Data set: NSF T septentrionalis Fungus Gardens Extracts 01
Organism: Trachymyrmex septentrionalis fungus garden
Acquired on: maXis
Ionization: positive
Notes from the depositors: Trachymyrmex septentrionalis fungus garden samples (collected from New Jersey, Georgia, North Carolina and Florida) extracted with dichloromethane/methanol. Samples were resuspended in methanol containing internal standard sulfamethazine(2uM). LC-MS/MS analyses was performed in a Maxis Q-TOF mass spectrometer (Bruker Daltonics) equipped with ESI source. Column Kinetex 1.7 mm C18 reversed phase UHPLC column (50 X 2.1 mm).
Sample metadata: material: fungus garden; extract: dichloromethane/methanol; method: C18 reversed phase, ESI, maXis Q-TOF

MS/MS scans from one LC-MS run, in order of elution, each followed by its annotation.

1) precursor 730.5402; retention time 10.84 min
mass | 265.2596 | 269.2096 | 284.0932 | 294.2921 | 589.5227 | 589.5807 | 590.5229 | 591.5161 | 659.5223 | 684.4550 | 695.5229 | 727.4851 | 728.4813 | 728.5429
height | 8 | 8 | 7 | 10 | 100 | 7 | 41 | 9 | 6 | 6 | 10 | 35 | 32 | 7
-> Level 3: PE 35:2 | C40H76NO8P | [M+H]+. Only the total of carbons and double bonds is known.
Annotated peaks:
269.2096: C16H29O3+

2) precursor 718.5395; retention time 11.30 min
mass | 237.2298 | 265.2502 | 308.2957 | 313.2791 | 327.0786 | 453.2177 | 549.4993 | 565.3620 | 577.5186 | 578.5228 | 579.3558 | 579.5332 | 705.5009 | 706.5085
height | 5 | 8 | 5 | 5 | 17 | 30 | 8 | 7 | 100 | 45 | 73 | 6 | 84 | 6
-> Fragments are those of a phosphatidylethanolamine. Mass fits PE 34:1, C39H76NO8P, as [M+H]+.
Annotated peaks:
308.2957: C20H38NO+
549.4993: C32H70O4P+
577.5186: C37H69O4+
579.5332: C37H71O4+

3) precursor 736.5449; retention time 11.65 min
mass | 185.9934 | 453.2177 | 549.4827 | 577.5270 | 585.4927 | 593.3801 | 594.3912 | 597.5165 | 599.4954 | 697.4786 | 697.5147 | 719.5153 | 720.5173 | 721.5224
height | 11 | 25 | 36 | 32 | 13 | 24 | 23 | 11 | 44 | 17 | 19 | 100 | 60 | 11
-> Best formula C40H71N7O4 as [M+Na]+; not identified further.
Annotated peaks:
593.3801: C31H50N6NaO4+
597.5165: C34H66N6NaO+
599.4954: C33H64N6NaO2+
719.5153: C40H68N6NaO4+
720.5173: C39H67N7NaO4+

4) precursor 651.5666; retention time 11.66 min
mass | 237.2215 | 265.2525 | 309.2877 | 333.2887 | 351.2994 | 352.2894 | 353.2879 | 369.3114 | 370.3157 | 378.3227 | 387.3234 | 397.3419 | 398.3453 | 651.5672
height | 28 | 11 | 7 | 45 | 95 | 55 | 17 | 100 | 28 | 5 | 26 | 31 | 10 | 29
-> C39H75N2O5+; most likely C39H74N2O5 as [M+H]+. No structure assigned.
Annotated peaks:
237.2215: C16H29O+
265.2525: C18H33O+
333.2887: C21H37N2O+
351.2994: C21H39N2O2+
369.3114: C21H41N2O3+
378.3227: C20H44NO5+
397.3419: C23H45N2O3+
651.5672: precursor
Chance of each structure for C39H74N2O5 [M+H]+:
CCCCCCCCC=CCCCCCCCC(=O)OC(CCCCCCCCCCCCC)CC(=O)NC(CCCN)C(=O)O (in silico), p=0.08
CCCCCCCCC=CCCCCCCCC(=O)OC(CCCCCCCC)CCCCCCC(=O)NC(CCCN)C(=O)O, p=0.07
other, p=0.85

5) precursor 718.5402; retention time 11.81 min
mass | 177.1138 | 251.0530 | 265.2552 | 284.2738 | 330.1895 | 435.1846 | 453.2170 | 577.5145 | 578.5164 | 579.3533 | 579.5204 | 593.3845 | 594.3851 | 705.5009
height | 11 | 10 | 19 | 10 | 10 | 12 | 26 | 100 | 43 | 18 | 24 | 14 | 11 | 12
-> Level 3: PE 34:1 | C39H76NO8P | [M+H]+. Sum composition; the individual chains are not resolved.

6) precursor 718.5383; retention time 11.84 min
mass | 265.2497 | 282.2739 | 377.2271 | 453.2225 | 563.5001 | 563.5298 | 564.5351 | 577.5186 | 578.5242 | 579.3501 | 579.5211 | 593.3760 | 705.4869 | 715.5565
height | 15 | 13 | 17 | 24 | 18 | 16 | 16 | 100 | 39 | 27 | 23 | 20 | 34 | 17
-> Lipid: PE 34:1 (C39H76NO8P, [M+H]+).
Annotated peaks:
563.5001: C36H67O4+
564.5351: C36H70NO3+
577.5186: C37H69O4+

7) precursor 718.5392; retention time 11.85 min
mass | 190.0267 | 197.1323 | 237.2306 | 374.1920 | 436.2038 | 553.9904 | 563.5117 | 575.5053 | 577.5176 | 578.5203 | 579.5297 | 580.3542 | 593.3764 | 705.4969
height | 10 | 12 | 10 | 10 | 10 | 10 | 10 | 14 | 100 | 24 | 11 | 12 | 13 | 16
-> PE 34:1, C39H76NO8P, [M+H]+; phosphatidylethanolamine by its class-specific fragments.
Annotated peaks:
190.0267: C6H9NO4P+
197.1323: C15H17+
374.1920: C14H33NO8P+
575.5053: C37H67O4+
577.5176: C37H69O4+

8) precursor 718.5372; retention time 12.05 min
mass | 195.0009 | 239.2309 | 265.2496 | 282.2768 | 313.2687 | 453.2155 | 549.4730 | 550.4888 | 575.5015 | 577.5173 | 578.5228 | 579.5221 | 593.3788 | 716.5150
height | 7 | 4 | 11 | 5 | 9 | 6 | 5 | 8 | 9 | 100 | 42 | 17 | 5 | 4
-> Level 3: PE 34:1 | C39H76NO8P | [M+H]+. Sum composition; the individual chains are not resolved.
Annotated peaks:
575.5015: C37H67O4+
577.5173: C37H69O4+
